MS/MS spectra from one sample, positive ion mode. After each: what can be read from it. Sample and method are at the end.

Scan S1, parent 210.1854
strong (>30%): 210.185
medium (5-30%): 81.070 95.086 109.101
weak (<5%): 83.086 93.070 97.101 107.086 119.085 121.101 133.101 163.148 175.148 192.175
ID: Fragment formulas: 109.101 C8H13+, 95.086 C7H11+, 83.086 C6H11+, 81.070 C6H9+. Ion formula C13H24NO+; adduct and structure open. (p = 1.00). RT 9.3 min.

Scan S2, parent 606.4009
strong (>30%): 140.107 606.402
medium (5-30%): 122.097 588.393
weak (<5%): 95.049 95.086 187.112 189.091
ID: Ion formula C34H56NO8+; adduct and structure open. (p = 0.96). RT 7.8 min.

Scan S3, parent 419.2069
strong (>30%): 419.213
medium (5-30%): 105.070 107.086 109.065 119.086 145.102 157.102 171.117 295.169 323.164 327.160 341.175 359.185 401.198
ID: No confident match or formula. RT 8.3 min.

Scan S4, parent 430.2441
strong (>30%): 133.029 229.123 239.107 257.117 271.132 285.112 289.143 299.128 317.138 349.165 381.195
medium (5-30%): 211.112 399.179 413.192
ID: Ion C21H36NO8+, likely [M+NH4]+ of C21H32O8; structure open. (p = 0.98). RT 9.5 min.

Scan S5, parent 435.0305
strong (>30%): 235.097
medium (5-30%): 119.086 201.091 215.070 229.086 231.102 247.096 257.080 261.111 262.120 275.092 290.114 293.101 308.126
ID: Not annotated. RT 8.8 min.

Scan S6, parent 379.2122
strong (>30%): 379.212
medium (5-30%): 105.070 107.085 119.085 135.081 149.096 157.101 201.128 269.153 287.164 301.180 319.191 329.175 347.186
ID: Assigned ions: 301.180 C19H25O3+, 287.164 C18H23O3+, 269.153 C18H21O2+, 157.101 C12H13+, 149.096 C10H13O+, 119.085 C9H11+. Ion formula C21H31O6+; adduct and structure open. (p = 1.00). RT 9.5 min.
Possible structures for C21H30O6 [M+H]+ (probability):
- COC1C(=O)C2C3(C)C(CC4C(C)CC(=O)C(O)C42C)OC(=O)CC3C1C (0.06)
- Nigakilactone a, COC1=CC(C)C2CC3OC(=O)CC4C(C)C(O)C(O)C(C2(C)C1=O)C34C (0.04)
- none of these (0.90)

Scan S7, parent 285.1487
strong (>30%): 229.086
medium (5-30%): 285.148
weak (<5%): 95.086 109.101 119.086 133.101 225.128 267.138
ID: Ion formula C18H21O3+; adduct and structure open. (p = 1.00). RT 9.6 min.

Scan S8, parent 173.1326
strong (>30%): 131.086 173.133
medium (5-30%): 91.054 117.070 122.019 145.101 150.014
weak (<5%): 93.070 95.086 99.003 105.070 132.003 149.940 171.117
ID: Assigned ions: 145.101 C11H13+, 131.086 C10H11+, 117.070 C9H9+, 91.054 C7H7+. Ion formula C13H17+; adduct and structure open. (p = 0.95). RT 9.1 min.
Possible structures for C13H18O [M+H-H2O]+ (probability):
- 1,4,4-trimethyl-2,3-dihydronaphthalen-1-ol, CC1(C)CCC(C)(O)c2ccccc21 (0.04)
- 2-(5,6,7,8-tetrahydronaphthalen-2-yl)propan-2-ol, CC(C)(O)c1ccc2c(c1)CCCC2 (0.04)
- 2-(5,6,7,8-tetrahydronaphthalen-1-yl)propan-2-ol, CC(C)(O)c1cccc2c1CCCC2 (0.03)
- none of these (0.89)

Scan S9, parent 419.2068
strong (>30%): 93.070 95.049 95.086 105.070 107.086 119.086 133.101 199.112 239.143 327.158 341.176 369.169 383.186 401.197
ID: No confident match or formula. RT 8.0 min.

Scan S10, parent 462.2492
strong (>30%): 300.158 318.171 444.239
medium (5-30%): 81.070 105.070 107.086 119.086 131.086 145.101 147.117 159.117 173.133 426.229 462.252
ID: Peaks explained: 444.239 C25H34NO6+, 318.171 C18H24NO4+, 147.117 C11H15+. Ion formula C25H36NO7+; adduct and structure open. (p = 0.99). RT 8.9 min.

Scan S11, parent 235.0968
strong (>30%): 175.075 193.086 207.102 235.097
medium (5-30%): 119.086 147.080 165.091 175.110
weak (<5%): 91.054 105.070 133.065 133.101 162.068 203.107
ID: Ion formula C13H15O4+; adduct and structure open. (p = 1.00). RT 9.7 min.

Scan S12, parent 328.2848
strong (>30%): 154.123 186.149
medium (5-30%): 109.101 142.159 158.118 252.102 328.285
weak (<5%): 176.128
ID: Ion formula probably C19H38NO3+. (p = 0.88). RT 9.0 min.

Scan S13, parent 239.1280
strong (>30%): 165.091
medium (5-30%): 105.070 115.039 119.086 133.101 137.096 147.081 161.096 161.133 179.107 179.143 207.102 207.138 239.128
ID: Fragments: 207.102 C12H15O3+, 179.107 C11H15O2+, 165.091 C10H13O2+, 119.086 C9H11+. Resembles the [M+H]+ spectrum of Methyl jasmonate (CCC=CCC1C(=O)CCC1CC(=O)OC, m/z 225.1485); the precursor differs by +O -H2. Ion C13H19O4+, neutral C13H18O4. The formula is firmer than the structure. RT 9.2 min.

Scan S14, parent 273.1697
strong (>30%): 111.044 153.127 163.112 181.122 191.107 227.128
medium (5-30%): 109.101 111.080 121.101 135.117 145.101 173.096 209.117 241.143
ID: Ion C14H25O5+, likely [M+H]+ of C14H24O5; structure open. (p = 1.00). RT 9.1 min.

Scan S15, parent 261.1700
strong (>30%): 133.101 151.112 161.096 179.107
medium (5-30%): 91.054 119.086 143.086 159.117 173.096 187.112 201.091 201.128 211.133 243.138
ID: Ion C13H25O5+, likely [M+H]+ of C13H24O5; structure open. (p = 0.98). RT 8.0 min.

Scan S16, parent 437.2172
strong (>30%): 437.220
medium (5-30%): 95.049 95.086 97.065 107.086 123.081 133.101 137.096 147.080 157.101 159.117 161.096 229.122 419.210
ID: Ion C23H33O8+, likely [M+H]+ of C23H32O8; structure open. (p = 0.83). RT 8.8 min.

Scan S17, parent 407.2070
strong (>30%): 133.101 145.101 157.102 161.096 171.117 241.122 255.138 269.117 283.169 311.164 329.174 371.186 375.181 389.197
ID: No confident match or formula. RT 8.1 min.

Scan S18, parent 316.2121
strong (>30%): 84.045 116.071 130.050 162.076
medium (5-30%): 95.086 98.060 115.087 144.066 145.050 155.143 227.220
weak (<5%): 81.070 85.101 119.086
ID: Fragments: 162.076 C6H12NO4+, 130.050 C5H8NO3+, 116.071 C5H10NO2+, 84.045 C4H6NO+. Ion C16H30NO5+, likely [M+H]+ of C16H29NO5; structure open. Likely class: Carboxylic acids and derivatives. (p = 0.99). RT 9.5 min.

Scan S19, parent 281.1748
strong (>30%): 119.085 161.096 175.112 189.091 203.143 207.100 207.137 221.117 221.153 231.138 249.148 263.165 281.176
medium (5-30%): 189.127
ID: Ion formula C16H25O4+; adduct and structure open. (p = 1.00). RT 9.5 min.

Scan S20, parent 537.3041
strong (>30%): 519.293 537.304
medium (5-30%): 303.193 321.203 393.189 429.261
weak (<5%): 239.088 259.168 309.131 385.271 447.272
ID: Ion C27H46NaO9+, likely [M+Na]+ of C27H46O9; structure open. (p = 0.99). RT 9.6 min.

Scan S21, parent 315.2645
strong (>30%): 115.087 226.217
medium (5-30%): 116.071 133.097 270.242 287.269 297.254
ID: Ion C17H35N2O3+, likely [M+H]+ of C17H34N2O3; structure open. (p = 0.90). RT 9.5 min.

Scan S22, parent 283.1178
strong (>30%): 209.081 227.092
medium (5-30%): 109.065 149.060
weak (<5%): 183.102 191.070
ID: Ion C14H19O6+, likely [M+H]+ of C14H18O6; structure open. (p = 0.98). RT 8.6 min.

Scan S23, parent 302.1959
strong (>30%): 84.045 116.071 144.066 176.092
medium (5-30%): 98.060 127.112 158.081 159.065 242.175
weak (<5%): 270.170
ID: Glu-C10:0, CCCCCCCCCC(=O)NC(CCC(=O)O)C(=O)O or a close isomer (C15H27NO5, [M+H]+). Likely class: Carboxylic acids and derivatives. (p = 0.90). RT 9.1 min.

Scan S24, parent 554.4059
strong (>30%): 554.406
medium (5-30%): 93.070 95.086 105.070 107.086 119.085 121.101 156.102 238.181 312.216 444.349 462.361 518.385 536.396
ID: Peaks explained: 536.396 C31H54NO6+, 518.385 C31H52NO5+, 312.216 C17H30NO4+. Ion C31H56NO7+, likely [M+H]+ of C31H55NO7; structure open. (p = 0.85). RT 8.4 min.

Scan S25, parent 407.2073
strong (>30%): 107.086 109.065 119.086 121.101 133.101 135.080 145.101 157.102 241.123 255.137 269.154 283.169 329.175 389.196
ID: Unassigned. RT 8.4 min.

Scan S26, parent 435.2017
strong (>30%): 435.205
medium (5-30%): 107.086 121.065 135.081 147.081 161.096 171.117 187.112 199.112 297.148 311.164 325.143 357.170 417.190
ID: Not annotated. RT 7.9 min.

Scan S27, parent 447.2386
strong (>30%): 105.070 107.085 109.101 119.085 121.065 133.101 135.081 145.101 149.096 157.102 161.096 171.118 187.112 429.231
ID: Ion formula C25H35O7+; adduct and structure open. (p = 0.99). RT 8.7 min.

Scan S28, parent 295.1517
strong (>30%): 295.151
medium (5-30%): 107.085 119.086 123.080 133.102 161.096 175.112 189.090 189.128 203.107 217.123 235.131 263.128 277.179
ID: Ion C14H24NaO5+, likely [M+Na]+ of C14H24O5; structure open. Another ion of the same compound would help confirm this. (p = 0.92). RT 9.2 min.

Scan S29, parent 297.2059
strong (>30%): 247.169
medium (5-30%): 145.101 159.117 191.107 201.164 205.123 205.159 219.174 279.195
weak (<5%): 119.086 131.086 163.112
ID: Fragments: 247.169 C16H23O2+, 201.164 C15H21+. Ion formula C17H29O4+; adduct and structure open. (p = 1.00). RT 9.2 min.

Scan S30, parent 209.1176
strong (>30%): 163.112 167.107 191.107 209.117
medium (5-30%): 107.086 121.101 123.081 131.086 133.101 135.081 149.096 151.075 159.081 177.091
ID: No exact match. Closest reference: 1-acetyl-2,4-dimethoxybenzene, COc1ccc(C(C)=O)c(OC)c1 ([M+H]+ 181.0859), shifted by +28.0313 (+C2H4). Likely C12H16O3, observed as [M+H]+. Treat the relationship as a lead only. RT 7.9 min.

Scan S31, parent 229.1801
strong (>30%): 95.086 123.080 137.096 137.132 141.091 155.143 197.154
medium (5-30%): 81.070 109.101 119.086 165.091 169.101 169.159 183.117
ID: Fragments: 197.154 C12H21O2+, 155.143 C10H19O+, 141.091 C8H13O2+. Ion C13H25O3+, likely [M+H]+ of C13H24O3; structure open. (p = 0.95). RT 9.6 min.

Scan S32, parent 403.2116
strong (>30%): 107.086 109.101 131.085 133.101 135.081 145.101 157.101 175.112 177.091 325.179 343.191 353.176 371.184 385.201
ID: Unknown. RT 9.0 min.

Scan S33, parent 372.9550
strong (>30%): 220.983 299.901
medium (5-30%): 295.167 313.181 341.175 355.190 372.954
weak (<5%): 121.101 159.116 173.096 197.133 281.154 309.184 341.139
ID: Ion C13H15Br2N2O+, likely [M+H]+ of C13H14Br2N2O; structure open. Likely class: Indoles and derivatives. (p = 0.94). RT 9.0 min.

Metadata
Source given for the study: environmental samples
Acquired on: Q Exactive
Sample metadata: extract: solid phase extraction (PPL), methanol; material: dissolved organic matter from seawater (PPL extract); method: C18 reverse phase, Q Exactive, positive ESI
Study: Lab ETNP 2017 and 2018
Repository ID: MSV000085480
